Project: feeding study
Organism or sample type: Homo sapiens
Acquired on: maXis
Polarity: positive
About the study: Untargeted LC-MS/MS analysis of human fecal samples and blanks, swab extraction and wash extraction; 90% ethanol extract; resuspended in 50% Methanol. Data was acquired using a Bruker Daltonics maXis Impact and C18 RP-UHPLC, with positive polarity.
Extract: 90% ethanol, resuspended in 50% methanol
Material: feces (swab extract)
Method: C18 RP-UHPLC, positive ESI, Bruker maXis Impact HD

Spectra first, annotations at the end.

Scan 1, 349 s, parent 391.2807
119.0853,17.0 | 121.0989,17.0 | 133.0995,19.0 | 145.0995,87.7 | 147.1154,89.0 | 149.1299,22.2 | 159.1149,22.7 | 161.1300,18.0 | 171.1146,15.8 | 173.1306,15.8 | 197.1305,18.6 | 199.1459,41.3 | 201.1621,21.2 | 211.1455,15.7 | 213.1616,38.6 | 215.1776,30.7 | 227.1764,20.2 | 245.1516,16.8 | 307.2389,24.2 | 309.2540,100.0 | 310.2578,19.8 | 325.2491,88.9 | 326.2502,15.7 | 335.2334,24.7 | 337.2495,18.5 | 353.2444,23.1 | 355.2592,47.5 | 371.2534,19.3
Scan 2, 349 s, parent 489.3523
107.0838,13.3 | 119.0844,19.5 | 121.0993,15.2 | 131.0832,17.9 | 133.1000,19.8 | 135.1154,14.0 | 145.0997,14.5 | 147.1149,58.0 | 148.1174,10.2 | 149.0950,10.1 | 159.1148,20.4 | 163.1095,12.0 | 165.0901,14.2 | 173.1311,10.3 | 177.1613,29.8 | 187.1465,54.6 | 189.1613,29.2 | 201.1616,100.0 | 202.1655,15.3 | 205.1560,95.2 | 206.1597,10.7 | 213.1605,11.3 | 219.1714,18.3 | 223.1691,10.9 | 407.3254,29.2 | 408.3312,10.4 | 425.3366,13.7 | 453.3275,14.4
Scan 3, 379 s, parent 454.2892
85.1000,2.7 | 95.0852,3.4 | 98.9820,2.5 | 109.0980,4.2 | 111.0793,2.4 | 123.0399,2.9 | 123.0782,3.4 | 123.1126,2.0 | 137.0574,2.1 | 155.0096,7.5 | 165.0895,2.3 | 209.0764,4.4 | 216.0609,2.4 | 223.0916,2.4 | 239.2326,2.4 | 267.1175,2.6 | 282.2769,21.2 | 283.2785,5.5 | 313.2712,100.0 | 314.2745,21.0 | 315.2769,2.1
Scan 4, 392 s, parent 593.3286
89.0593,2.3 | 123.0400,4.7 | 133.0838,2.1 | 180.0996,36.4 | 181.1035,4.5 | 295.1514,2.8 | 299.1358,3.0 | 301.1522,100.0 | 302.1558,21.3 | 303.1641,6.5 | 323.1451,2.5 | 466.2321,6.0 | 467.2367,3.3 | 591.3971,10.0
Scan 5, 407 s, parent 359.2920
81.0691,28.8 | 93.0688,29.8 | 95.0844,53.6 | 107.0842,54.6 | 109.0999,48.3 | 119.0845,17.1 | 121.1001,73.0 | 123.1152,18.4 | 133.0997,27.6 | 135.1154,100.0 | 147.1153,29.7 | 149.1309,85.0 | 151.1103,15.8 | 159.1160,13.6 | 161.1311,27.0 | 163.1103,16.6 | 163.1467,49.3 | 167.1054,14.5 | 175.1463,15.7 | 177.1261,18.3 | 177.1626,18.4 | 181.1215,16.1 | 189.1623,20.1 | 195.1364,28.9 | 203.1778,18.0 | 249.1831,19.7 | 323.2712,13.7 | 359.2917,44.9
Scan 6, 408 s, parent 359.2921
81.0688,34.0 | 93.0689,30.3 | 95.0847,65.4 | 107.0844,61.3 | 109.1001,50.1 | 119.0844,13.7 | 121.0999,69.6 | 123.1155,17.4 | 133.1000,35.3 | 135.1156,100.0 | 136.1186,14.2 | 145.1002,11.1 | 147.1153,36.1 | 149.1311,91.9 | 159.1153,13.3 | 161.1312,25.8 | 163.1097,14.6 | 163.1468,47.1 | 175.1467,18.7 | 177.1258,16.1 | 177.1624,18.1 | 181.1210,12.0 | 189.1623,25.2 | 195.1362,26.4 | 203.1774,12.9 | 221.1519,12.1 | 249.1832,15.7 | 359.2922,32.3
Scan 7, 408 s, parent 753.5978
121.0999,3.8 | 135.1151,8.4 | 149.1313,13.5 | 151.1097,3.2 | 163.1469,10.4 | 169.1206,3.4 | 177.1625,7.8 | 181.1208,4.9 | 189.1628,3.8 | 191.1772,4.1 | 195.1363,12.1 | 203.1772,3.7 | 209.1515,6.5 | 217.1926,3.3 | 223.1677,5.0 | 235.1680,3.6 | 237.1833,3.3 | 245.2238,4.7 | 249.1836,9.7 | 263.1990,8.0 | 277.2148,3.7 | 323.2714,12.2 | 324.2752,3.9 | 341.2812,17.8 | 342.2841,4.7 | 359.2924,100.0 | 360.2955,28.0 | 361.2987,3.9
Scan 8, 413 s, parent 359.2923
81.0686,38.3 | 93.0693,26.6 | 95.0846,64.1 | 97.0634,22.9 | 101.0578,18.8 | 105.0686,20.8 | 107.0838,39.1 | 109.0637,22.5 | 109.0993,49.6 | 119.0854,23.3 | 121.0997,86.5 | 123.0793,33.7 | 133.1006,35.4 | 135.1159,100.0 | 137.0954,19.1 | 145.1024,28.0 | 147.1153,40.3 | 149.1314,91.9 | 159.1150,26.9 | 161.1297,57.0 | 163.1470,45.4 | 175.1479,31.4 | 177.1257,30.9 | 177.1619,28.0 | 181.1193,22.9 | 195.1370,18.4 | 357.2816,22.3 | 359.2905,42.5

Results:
1 (391.2807): C24H38O4, [M+H]+: 12-Ketolithocholic acid or an isomer (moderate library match). CC(CCC(=O)O)C1CCC2C3CCC4CC(O)CCC4(C)C3CC(=O)C12C.
Annotated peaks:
- 355.2592 C24H35O2+
- 337.2495 C24H33O+
- 309.2540 C23H33+
- 245.1516 C16H21O2+
- 227.1764 C17H23+
- 215.1776 C16H23+
- 213.1616 C16H21+
- 201.1621 C15H21+
- 199.1459 C15H19+
- 173.1306 C13H17+
- 171.1146 C13H15+
- 159.1149 C12H15+
- 147.1154 C11H15+
- 145.0995 C11H13+
- 133.0995 C10H13+
- 119.0853 C9H11+
2 (489.3523): [M+H]+ of C30H48O5: euscaphic acid, CC1CCC2(C(=O)O)CCC3(C)C(=CCC4C5(C)CC(O)C(O)C(C)(C)C5CCC43C)C2C1(C)O, or an isomer much like it. Estimated probability 0.92.
Structure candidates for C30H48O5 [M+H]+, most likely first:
- euscaphic acid, CC1CCC2(C(=O)O)CCC3(C)C(=CCC4C5(C)CC(O)C(O)C(C)(C)C5CCC43C)C2C1(C)O: 24%
- arjunic acid, CC1(C)CCC2(C(=O)O)CCC3(C)C(=CCC4C5(C)CC(O)C(O)C(C)(C)C5CCC43C)C2C1O: 7%
- CC(C(=O)O)C1(O)CCC2C3=CCC4C5(C)CC(O)C(O)C(C)(C)C5CCC4(C)C3(C)CCC21C: 4%
- CC1(C)CCC2(C(=O)O)CCC3(C)C(=CCC4C5(C)CC(O)C(O)C(C)(C)C5CCC43C)C2(O)C1: 4%
- none of these: 61%
Annotated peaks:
- 425.3366 C29H45O2+
- 407.3254 C29H43O+
- 223.1691 C14H23O2+
- 219.1714 C15H23O+
- 205.1560 C14H21O+
- 201.1616 C15H21+
- 189.1613 C14H21+
- 187.1465 C14H19+
- 173.1311 C13H17+
- 165.0901 C10H13O2+
- 159.1148 C12H15+
- 149.0950 C10H13O+
- 147.1149 C11H15+
- 145.0997 C11H13+
- 135.1154 C10H15+
- 133.1000 C10H13+
- 121.0993 C9H13+
- 119.0844 C9H11+
- 107.0838 C8H11+
3 (454.2892): [M+H]+ of C21H44NO7P. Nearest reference: LPE 16:0; the fit is partial. Branching and the place of the chain on the backbone are not determined.
Annotated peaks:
- 313.2712 C19H37O3+
- 282.2769 C18H36NO+
- 216.0609 C5H15NO6P+
- 155.0096 C3H8O5P+
- 95.0852 C7H11+
4 (593.3286): Ion C33H45N4O6+, likely [M+H]+ of C33H44N4O6; structure open.
Structure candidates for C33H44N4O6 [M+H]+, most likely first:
- Urobilinogen, CCC1=C(C)C(Cc2[nH]c(Cc3[nH]c(CC4NC(=O)C(C)=C4CC)c(C)c3CCC(=O)O)c(CCC(=O)O)c2C)NC1=O: 30%
- none of these: 70%
Annotated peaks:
- 303.1641 C12H23N4O5+
- 123.0400 C2H7N2O4+
5 (359.2920): The ion is C24H39O2+.
Annotated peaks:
- 359.2917 C24H39O2+ precursor
- 323.2712 C24H35+
- 249.1831 C16H25O2+
- 203.1778 C15H23+
- 195.1364 C12H19O2+
- 189.1623 C14H21+
- 181.1215 C11H17O2+
- 177.1626 C13H21+
- 177.1261 C12H17O+
- 175.1463 C13H19+
- 167.1054 C10H15O2+
- 163.1467 C12H19+
- 163.1103 C11H15O+
- 161.1311 C12H17+
- 159.1160 C12H15+
- 151.1103 C10H15O+
- 149.1309 C11H17+
- 147.1153 C11H15+
- 135.1154 C10H15+
- 133.0997 C10H13+
- 123.1152 C9H15+
- 121.1001 C9H13+
- 119.0845 C9H11+
- 109.0999 C8H13+
- 107.0842 C8H11+
- 95.0844 C7H11+
- 93.0688 C7H9+
- 81.0691 C6H9+
6 (359.2921): The ion is C24H39O2+. Class: Steroids and steroid derivatives. Estimated probability 1.00.
Annotated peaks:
- 359.2922 C24H39O2+ precursor
- 249.1832 C16H25O2+
- 221.1519 C14H21O2+
- 203.1774 C15H23+
- 195.1362 C12H19O2+
- 189.1623 C14H21+
- 181.1210 C11H17O2+
- 177.1624 C13H21+
- 177.1258 C12H17O+
- 175.1467 C13H19+
- 163.1468 C12H19+
- 163.1097 C11H15O+
- 161.1312 C12H17+
- 159.1153 C12H15+
- 149.1311 C11H17+
- 147.1153 C11H15+
- 145.1002 C11H13+
- 135.1156 C10H15+
- 133.1000 C10H13+
- 123.1155 C9H15+
- 121.0999 C9H13+
- 119.0844 C9H11+
- 109.1001 C8H13+
- 107.0844 C8H11+
- 95.0847 C7H11+
- 93.0689 C7H9+
- 81.0688 C6H9+
7 (753.5978): The ion is C48H81O6+.
Annotated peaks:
- 359.2924 C24H39O2+
- 341.2812 C24H37O+
- 323.2714 C24H35+
- 263.1990 C17H27O2+
- 249.1836 C16H25O2+
- 245.2238 C18H29+
- 223.1677 C14H23O2+
- 209.1515 C13H21O2+
- 195.1363 C12H19O2+
- 191.1772 C14H23+
- 181.1208 C11H17O2+
- 177.1625 C13H21+
- 163.1469 C12H19+
- 149.1313 C11H17+
- 135.1151 C10H15+
8 (359.2923): The ion is C24H39O2+. Estimated probability 1.00.
Annotated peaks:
- 359.2905 C24H39O2+ precursor
- 195.1370 C12H19O2+
- 177.1619 C13H21+
- 177.1257 C12H17O+
- 175.1479 C13H19+
- 163.1470 C12H19+
- 159.1150 C12H15+
- 149.1314 C11H17+
- 147.1153 C11H15+
- 145.1024 C11H13+
- 137.0954 C9H13O+
- 135.1159 C10H15+
- 133.1006 C10H13+
- 123.0793 C8H11O+
- 121.0997 C9H13+
- 119.0854 C9H11+
- 109.0993 C8H13+
- 109.0637 C7H9O+
- 107.0838 C8H11+
- 105.0686 C8H9+
- 101.0578 C5H9O2+
- 97.0634 C6H9O+
- 95.0846 C7H11+
- 93.0693 C7H9+
- 81.0686 C6H9+
